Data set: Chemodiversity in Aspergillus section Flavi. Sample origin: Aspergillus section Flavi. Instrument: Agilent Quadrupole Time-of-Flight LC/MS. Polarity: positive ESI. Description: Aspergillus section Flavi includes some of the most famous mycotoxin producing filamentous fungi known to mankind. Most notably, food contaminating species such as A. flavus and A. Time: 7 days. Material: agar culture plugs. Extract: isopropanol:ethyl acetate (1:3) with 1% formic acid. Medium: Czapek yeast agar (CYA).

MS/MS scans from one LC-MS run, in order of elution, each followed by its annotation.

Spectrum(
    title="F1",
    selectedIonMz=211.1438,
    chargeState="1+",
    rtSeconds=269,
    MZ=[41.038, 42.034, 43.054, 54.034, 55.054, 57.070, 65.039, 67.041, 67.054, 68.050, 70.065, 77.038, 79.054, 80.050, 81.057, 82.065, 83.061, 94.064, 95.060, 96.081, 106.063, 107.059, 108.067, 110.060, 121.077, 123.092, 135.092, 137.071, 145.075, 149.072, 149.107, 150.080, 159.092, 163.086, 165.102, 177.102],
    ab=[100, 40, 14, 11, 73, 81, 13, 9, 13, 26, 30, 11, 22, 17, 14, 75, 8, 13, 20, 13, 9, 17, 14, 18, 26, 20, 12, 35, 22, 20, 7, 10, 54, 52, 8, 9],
    assignment=["C3H5+", "C2H4N+", "C3H7+", "C3H4N+", "C4H7+", "C4H9+", "C5H5+", "", "C5H7+", "C4H6N+", "C4H8N+", "C6H5+", "C6H7+", "C5H6N+", "", "C5H8N+", "C4H7N2+", "C6H8N+", "C5H7N2+", "C6H10N+", "", "C6H7N2+", "C6H8N2+•", "C6H8NO+", "C7H9N2+ (C4H10O2 lost)", "C7H11N2+ (C4H8O2 lost)", "C8H11N2+ (C3H8O2 lost)", "C7H9N2O+ (C4H10O lost)", "C9H9N2+ (C2H10O2 lost)", "", "C9H13N2+ (C2H6O2 lost)", "", "C10H11N2+ (CH8O2 lost)", "C9H11N2O+ (C2H8O lost)", "C9H13N2O+ (C2H6O lost)", "C10H13N2O+ (CH6O lost)"]
)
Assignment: C11H19N2O2+; most likely C11H18N2O2 as [M+H]+. No structure assigned. Estimated probability 0.99.

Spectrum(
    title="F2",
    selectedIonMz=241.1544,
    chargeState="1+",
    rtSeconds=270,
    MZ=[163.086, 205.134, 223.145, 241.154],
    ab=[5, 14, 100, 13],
    assignment=["C9H11N2O+ (C3H10O2 lost)", "C12H17N2O+ (2 H2O lost)", "C12H19N2O2+ (H2O lost)", "C12H21N2O3+ precursor"]
)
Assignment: C12H21N2O3+; most likely C12H20N2O3 as [M+H]+. No structure assigned. Likely class: Diazines. Estimated probability 0.99.

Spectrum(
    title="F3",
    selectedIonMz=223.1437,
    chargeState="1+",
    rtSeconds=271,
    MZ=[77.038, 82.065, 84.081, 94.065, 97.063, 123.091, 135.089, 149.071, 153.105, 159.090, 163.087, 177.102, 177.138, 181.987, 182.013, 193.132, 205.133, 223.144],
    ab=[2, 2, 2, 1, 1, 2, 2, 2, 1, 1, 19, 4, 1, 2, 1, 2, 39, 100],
    assignment=["C6H5+", "", "C5H10N+", "", "", "C7H11N2+", "", "C8H9N2O+ (C4H10O lost)", "", "", "C9H11N2O+ (C3H8O lost)", "C10H13N2O+ (C2H6O lost)", "", "", "", "C11H17N2O+ (CH2O lost)", "C12H17N2O+ (H2O lost)", "C12H19N2O2+ precursor"]
)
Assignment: Composition C12H19N2O2+; not identified further. Estimated probability 0.99.

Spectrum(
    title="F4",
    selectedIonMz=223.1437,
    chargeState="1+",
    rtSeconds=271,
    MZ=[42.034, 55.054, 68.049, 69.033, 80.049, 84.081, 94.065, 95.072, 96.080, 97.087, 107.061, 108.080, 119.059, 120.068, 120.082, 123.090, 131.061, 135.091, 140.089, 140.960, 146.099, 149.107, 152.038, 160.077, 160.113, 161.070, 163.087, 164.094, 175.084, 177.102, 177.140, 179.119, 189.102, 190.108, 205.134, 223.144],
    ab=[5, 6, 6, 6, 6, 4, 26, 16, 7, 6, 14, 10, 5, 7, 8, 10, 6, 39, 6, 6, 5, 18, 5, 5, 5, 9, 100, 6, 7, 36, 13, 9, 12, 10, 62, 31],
    assignment=["C2H4N+", "C4H7+", "C4H6N+", "C4H5O+", "C5H6N+", "C5H10N+", "C6H8N+", "", "C6H10N+", "", "", "C7H10N+", "", "", "", "", "", "C8H11N2+ (C4H8O2 lost)", "", "", "", "C9H13N2+ (C3H6O2 lost)", "", "", "", "C9H9N2O+ (C3H10O lost)", "C9H11N2O+ (C3H8O lost)", "", "", "C10H13N2O+ (C2H6O lost)", "", "", "C11H13N2O+ (CH6O lost)", "", "C12H17N2O+ (H2O lost)", "C12H19N2O2+ precursor"]
)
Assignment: Composition C12H19N2O2+; not identified further. Estimated probability 0.99.

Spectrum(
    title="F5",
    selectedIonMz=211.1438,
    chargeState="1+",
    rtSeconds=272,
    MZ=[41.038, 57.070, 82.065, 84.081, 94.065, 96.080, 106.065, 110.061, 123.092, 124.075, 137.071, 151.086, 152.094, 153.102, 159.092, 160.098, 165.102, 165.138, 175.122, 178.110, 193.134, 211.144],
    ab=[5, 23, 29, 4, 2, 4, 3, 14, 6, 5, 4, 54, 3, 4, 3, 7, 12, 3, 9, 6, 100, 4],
    assignment=["C3H5+", "C4H9+", "C5H8N+", "", "", "", "", "C6H8NO+", "C7H11N2+ (C4H8O2 lost)", "C7H10NO+ (C4H9NO lost)", "C7H9N2O+ (C4H10O lost)", "C8H11N2O+ (C3H8O lost)", "", "C8H13N2O+ (C3H6O lost)", "", "", "C9H13N2O+ (C2H6O lost)", "", "C11H15N2+ (2 H2O lost)", "", "C11H17N2O+ (H2O lost)", "C11H19N2O2+ precursor"]
)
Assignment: C11H19N2O2+; most likely C11H18N2O2 as [M+H]+. No structure assigned. Likely class: Diazines. Estimated probability 0.94.

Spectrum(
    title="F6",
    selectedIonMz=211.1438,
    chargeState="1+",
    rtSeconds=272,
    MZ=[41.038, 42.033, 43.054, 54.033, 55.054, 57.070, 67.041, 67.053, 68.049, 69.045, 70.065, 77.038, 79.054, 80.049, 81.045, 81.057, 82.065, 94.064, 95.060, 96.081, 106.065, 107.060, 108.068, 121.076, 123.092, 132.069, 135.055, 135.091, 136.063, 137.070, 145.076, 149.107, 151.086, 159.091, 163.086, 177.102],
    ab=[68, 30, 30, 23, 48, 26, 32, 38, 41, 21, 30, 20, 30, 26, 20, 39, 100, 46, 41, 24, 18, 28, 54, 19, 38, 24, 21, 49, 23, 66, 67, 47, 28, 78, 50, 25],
    assignment=["C3H5+", "C2H4N+", "C3H7+", "C3H4N+", "C4H7+", "C4H9+", "", "C5H7+", "C4H6N+", "C3H5N2+", "C4H8N+", "C6H5+", "C6H7+", "C5H6N+", "C4H5N2+", "", "C5H8N+", "C6H8N+", "C5H7N2+", "C6H10N+", "C7H8N+", "C6H7N2+", "C6H8N2+•", "C7H9N2+ (C4H10O2 lost)", "C7H11N2+ (C4H8O2 lost)", "C8H8N2+•", "", "C8H11N2+ (C3H8O2 lost)", "C7H8N2O+•", "C7H9N2O+ (C4H10O lost)", "C9H9N2+ (C2H10O2 lost)", "C9H13N2+ (C2H6O2 lost)", "C8H11N2O+ (C3H8O lost)", "C10H11N2+ (CH8O2 lost)", "C9H11N2O+ (C2H8O lost)", "C10H13N2O+ (CH6O lost)"]
)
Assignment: C11H19N2O2+; most likely C11H18N2O2 as [M+H]+. No structure assigned. Estimated probability 0.99.

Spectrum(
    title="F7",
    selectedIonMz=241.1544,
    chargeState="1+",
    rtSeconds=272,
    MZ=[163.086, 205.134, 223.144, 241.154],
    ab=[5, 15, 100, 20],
    assignment=["C9H11N2O+ (C3H10O2 lost)", "C12H17N2O+ (2 H2O lost)", "C12H19N2O2+ (H2O lost)", "C12H21N2O3+ precursor"]
)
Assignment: C12H21N2O3+; most likely C12H20N2O3 as [M+H]+. No structure assigned. Likely class: Diazines. Estimated probability 0.99.

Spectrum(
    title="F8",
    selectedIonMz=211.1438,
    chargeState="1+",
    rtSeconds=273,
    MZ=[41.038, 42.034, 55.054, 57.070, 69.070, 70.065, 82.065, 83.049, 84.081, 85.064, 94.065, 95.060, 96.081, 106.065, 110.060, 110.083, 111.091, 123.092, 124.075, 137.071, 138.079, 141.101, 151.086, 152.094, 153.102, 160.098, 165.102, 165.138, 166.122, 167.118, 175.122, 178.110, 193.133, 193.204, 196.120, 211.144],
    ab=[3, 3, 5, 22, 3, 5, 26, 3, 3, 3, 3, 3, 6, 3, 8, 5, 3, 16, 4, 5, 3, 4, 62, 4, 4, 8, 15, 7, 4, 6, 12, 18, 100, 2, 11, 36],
    assignment=["", "", "C4H7+", "C4H9+", "", "C4H8N+", "C5H8N+", "", "", "", "", "", "C6H10N+", "", "C6H8NO+", "", "", "C7H11N2+ (C4H8O2 lost)", "C7H10NO+ (C4H9NO lost)", "C7H9N2O+ (C4H10O lost)", "", "", "C8H11N2O+ (C3H8O lost)", "", "C8H13N2O+ (C3H6O lost)", "", "C9H13N2O+ (C2H6O lost)", "C10H17N2+ (CH2O2 lost)", "", "C9H15N2O+ (C2H4O lost)", "C11H15N2+ (2 H2O lost)", "C10H14N2O+•", "C11H17N2O+ (H2O lost)", "", "C10H16N2O2+•", "C11H19N2O2+ precursor"]
)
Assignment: C11H19N2O2+; most likely C11H18N2O2 as [M+H]+. No structure assigned. Likely class: Diazines. Estimated probability 0.94.

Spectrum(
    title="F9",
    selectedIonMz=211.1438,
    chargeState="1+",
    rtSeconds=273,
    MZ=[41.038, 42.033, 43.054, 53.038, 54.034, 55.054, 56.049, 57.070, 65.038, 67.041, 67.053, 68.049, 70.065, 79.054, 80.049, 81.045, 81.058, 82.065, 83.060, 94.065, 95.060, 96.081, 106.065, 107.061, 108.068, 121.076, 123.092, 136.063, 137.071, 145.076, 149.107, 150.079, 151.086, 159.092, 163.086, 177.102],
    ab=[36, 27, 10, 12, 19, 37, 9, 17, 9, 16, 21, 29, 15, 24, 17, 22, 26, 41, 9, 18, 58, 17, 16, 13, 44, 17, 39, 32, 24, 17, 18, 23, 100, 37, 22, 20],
    assignment=["C3H5+", "C2H4N+", "C3H7+", "C4H5+", "C3H4N+", "C4H7+", "C3H6N+", "C4H9+", "C5H5+", "", "C5H7+", "C4H6N+", "C4H8N+", "C6H7+", "C5H6N+", "C4H5N2+", "", "C5H8N+", "C4H7N2+", "C6H8N+", "C5H7N2+", "C6H10N+", "C7H8N+", "", "C6H8N2+•", "C7H9N2+ (C4H10O2 lost)", "C7H11N2+ (C4H8O2 lost)", "C7H8N2O+•", "C7H9N2O+ (C4H10O lost)", "C9H9N2+ (C2H10O2 lost)", "C9H13N2+ (C2H6O2 lost)", "C8H10N2O+•", "C8H11N2O+ (C3H8O lost)", "C10H11N2+ (CH8O2 lost)", "C9H11N2O+ (C2H8O lost)", "C10H13N2O+ (CH6O lost)"]
)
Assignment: C11H19N2O2+; most likely C11H18N2O2 as [M+H]+. No structure assigned. Likely class: Diazines. Estimated probability 0.96.
Candidates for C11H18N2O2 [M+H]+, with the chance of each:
- 1-hydroxy-3-(2-methylpropyl)-6-propan-2-ylpyrazin-2-one, CC(C)Cc1ncc(C(C)C)n(O)c1=O 0.11
- CC(C)Cc1ncc(C(C)CO)[nH]c1=O (in silico) 0.06
- something else 0.83

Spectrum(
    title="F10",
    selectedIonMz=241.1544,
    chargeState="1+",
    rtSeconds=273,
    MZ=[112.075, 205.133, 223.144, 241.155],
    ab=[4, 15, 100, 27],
    assignment=["", "C12H17N2O+ (2 H2O lost)", "C12H19N2O2+ (H2O lost)", "C12H21N2O3+ precursor"]
)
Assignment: C12H21N2O3+; most likely C12H20N2O3 as [M+H]+. No structure assigned. Likely class: Diazines. Estimated probability 0.98.

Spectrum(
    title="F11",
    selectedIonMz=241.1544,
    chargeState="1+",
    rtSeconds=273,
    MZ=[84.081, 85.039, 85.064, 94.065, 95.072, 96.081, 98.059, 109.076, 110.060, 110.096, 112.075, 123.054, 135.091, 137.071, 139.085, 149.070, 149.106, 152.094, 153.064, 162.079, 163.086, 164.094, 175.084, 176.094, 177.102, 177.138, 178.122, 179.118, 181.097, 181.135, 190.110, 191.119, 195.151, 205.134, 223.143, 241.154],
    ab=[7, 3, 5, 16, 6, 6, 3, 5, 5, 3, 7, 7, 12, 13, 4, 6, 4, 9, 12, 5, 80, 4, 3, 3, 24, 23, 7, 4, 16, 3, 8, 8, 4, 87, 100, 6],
    assignment=["C5H10N+", "", "C5H9O+", "C6H8N+", "", "C6H10N+", "", "C6H9N2+", "C6H8NO+", "", "C6H10NO+", "C6H7N2O+", "C8H11N2+", "C7H9N2O+", "", "", "C9H13N2+ (C3H8O3 lost)", "", "C7H9N2O2+ (C5H12O lost)", "", "C9H11N2O+ (C3H10O2 lost)", "", "", "", "C10H13N2O+ (C2H8O2 lost)", "C11H17N2+ (CH2O2 + H2O lost)", "C11H16NO+ (CH5NO2 lost)", "", "C9H13N2O2+ (C3H8O lost)", "", "", "", "", "C12H17N2O+ (2 H2O lost)", "C12H19N2O2+ (H2O lost)", "C12H21N2O3+ precursor"]
)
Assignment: C12H21N2O3+; most likely C12H20N2O3 as [M+H]+. No structure assigned. Likely class: Diazines. Estimated probability 0.95.
Candidates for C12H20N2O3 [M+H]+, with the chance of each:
- CCC(C)(O)c1cnc(CC(C)C)c(=O)n1O 0.24
- CCC(C)(O)c1cnc(C(O)C(C)C)c(=O)[nH]1 (in silico) 0.03
- something else 0.73

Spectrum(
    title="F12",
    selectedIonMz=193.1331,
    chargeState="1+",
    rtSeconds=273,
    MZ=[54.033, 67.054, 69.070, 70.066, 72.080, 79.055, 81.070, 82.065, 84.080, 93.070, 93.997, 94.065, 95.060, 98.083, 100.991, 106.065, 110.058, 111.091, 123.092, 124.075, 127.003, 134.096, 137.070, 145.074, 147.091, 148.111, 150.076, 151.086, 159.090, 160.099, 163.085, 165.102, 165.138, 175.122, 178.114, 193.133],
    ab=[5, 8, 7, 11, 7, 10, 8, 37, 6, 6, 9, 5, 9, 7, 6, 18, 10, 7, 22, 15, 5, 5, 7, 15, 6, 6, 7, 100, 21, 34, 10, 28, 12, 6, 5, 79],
    assignment=["C3H4N+", "C5H7+", "C5H9+", "C4H8N+", "C4H10N+", "C6H7+", "C6H9+", "C5H8N+", "C5H10N+", "C7H9+", "", "C6H8N+ (C5H9NO lost)", "C5H7N2+ (C6H10O lost)", "", "", "C7H8N+ (C4H9NO lost)", "", "C6H11N2+ (C5H6O lost)", "C7H11N2+ (C4H6O lost)", "C7H10NO+ (C4H7N lost)", "", "C9H12N+ (C2H5NO lost)", "C7H9N2O+ (C4H8 lost)", "", "C9H11N2+ (C2H6O lost)", "", "", "C8H11N2O+ (C3H6 lost)", "", "C10H12N2+•", "C9H11N2O+ (C2H6 lost)", "C9H13N2O+ (C2H4 lost)", "C10H17N2+ (CO lost)", "", "", "C11H17N2O+ precursor"]
)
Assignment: Composition C11H17N2O+; not identified further. Estimated probability 0.99.

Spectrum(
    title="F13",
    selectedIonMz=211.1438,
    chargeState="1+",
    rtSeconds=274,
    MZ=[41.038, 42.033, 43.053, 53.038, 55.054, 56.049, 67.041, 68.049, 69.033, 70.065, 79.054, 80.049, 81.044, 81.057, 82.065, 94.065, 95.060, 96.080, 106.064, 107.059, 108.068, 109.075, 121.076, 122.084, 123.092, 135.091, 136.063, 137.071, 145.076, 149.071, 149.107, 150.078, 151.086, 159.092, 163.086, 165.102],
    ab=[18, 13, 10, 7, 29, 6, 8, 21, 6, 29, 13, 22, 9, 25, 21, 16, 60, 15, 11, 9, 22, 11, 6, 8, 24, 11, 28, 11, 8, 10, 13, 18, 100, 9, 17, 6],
    assignment=["C3H5+", "C2H4N+", "C3H7+", "C4H5+", "C4H7+", "C3H6N+", "", "C4H6N+", "C4H5O+", "C4H8N+", "C6H7+", "C5H6N+", "C4H5N2+", "", "C5H8N+", "C6H8N+", "C5H7N2+", "C6H10N+", "C7H8N+", "C6H7N2+", "C6H8N2+•", "C6H9N2+", "C7H9N2+ (C4H10O2 lost)", "", "C7H11N2+ (C4H8O2 lost)", "C8H11N2+ (C3H8O2 lost)", "C7H8N2O+•", "C7H9N2O+ (C4H10O lost)", "C9H9N2+ (C2H10O2 lost)", "C8H9N2O+ (C3H10O lost)", "C9H13N2+ (C2H6O2 lost)", "C8H10N2O+•", "C8H11N2O+ (C3H8O lost)", "C10H11N2+ (CH8O2 lost)", "C9H11N2O+ (C2H8O lost)", "C9H13N2O+ (C2H6O lost)"]
)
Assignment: C11H19N2O2+; most likely C11H18N2O2 as [M+H]+. No structure assigned. Likely class: Diazines. Estimated probability 0.97.
Candidates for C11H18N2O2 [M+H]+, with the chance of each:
- 1-hydroxy-3-(2-methylpropyl)-6-propan-2-ylpyrazin-2-one, CC(C)Cc1ncc(C(C)C)n(O)c1=O 0.11
- CC(C)Cc1ncc(C(C)CO)[nH]c1=O (in silico) 0.06
- something else 0.83

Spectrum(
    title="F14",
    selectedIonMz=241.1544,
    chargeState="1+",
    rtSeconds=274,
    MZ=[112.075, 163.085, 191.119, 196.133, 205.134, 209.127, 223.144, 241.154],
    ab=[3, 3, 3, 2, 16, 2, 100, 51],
    assignment=["", "", "", "", "C12H17N2O+ (2 H2O lost)", "", "C12H19N2O2+ (H2O lost)", "C12H21N2O3+ precursor"]
)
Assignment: C12H21N2O3+; most likely C12H20N2O3 as [M+H]+. No structure assigned. Likely class: Diazines. Estimated probability 0.97.

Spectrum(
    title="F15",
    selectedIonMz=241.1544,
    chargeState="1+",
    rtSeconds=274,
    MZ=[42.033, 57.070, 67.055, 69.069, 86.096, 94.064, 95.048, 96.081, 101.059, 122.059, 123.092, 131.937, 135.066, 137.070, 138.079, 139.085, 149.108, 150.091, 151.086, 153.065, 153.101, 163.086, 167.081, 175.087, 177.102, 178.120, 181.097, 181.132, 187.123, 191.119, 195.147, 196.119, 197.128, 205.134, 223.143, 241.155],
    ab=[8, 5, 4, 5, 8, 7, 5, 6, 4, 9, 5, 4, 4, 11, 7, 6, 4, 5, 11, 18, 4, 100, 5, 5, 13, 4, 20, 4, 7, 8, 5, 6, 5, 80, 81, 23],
    assignment=["", "C4H9+", "", "C5H9+", "C5H12N+", "", "", "C6H10N+", "C5H9O2+", "C7H8NO+", "C7H11N2+", "", "", "C7H9N2O+", "", "", "", "C9H12NO+ (C3H9NO2 lost)", "C8H11N2O+ (C4H10O2 lost)", "C7H9N2O2+ (C5H12O lost)", "C8H13N2O+ (C4H8O2 lost)", "C9H11N2O+ (C3H10O2 lost)", "C8H11N2O2+ (C4H10O lost)", "C10H11N2O+ (C2H10O2 lost)", "C10H13N2O+ (C2H8O2 lost)", "", "C9H13N2O2+ (C3H8O lost)", "", "C12H15N2+ (3 H2O lost)", "", "", "", "C10H17N2O2+ (C2H4O lost)", "C12H17N2O+ (2 H2O lost)", "C12H19N2O2+ (H2O lost)", "C12H21N2O3+ precursor"]
)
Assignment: C12H21N2O3+; most likely C12H20N2O3 as [M+H]+. No structure assigned. Likely class: Diazines. Estimated probability 0.99.
Candidates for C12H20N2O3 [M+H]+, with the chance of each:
- CCC(C)(O)c1cnc(CC(C)C)c(=O)n1O 0.28
- CC(C)Cc1ncc(C(C)(O)C(C)O)[nH]c1=O (in silico) 0.03
- something else 0.69

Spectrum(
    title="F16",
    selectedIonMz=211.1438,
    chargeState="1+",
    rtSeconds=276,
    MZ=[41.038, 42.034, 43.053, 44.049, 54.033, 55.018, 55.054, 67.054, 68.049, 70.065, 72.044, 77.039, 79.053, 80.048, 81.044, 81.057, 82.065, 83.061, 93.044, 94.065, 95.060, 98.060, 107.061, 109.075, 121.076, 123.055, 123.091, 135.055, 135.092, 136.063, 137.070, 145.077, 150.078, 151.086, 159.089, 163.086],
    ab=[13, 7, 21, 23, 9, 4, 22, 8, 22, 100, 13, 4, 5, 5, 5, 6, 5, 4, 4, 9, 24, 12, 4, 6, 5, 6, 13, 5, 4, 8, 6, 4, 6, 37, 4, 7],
    assignment=["C3H5+", "C2H4N+", "C3H7+", "C2H6N+", "C3H4N+", "C3H3O+", "C4H7+", "C5H7+", "C4H6N+", "C4H8N+", "C3H6NO+", "C6H5+", "C6H7+", "", "C4H5N2+", "", "C5H8N+", "C4H7N2+", "", "C6H8N+", "C5H7N2+", "C5H8NO+", "", "C6H9N2+", "C7H9N2+ (C4H10O2 lost)", "C6H7N2O+ (C5H12O lost)", "C7H11N2+ (C4H8O2 lost)", "", "", "", "C7H9N2O+ (C4H10O lost)", "", "", "C8H11N2O+ (C3H8O lost)", "", "C9H11N2O+ (C2H8O lost)"]
)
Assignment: C11H19N2O2+; most likely C11H18N2O2 as [M+H]+. No structure assigned. Estimated probability 1.00.
Candidates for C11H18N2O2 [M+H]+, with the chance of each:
- Cyclo(proline-leucine), CC(C)CC1NC(=O)C2CCCN2C1=O 0.17
- 1-hydroxy-6-(2-methylpropyl)-3-propan-2-ylpyrazin-2-one, CC(C)Cc1cnc(C(C)C)c(=O)n1O 0.07
- 1-hydroxy-3-(2-methylpropyl)-6-propan-2-ylpyrazin-2-one, CC(C)Cc1ncc(C(C)C)n(O)c1=O 0.03
- something else 0.73

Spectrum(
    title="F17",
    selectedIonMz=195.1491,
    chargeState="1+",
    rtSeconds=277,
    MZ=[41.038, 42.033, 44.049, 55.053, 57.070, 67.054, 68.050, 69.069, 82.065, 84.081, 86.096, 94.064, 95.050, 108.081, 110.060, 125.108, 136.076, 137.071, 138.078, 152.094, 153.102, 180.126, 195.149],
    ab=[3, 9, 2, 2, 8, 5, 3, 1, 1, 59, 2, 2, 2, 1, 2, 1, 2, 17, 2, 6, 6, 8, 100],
    assignment=["C3H5+", "C2H4N+", "", "", "C4H9+", "C5H7+", "C4H6N+", "", "", "C5H10N+", "", "", "", "", "", "", "", "C7H9N2O+ (C4H10 lost)", "", "", "C8H13N2O+ (C3H6 lost)", "C10H16N2O+•", "C11H19N2O+ precursor"]
)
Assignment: Composition C11H19N2O+; not identified further. Estimated probability 1.00.

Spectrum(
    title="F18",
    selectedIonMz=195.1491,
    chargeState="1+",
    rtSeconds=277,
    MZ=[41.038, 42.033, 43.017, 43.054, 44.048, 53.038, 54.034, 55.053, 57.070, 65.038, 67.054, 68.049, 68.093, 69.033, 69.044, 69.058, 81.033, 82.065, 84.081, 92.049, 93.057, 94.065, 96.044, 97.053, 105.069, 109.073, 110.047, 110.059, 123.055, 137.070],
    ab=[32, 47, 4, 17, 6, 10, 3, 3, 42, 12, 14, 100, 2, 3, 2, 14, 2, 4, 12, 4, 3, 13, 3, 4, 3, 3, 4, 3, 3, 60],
    assignment=["C3H5+", "C2H4N+", "", "C3H7+", "C2H6N+", "C4H5+", "", "", "C4H9+", "C5H5+", "C5H7+", "C4H6N+", "", "", "", "", "", "C5H8N+", "C5H10N+", "C6H6N+", "", "C6H8N+", "", "", "", "", "", "", "", "C7H9N2O+ (C4H10 lost)"]
)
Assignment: Composition C11H19N2O+; not identified further. Estimated probability 0.97.
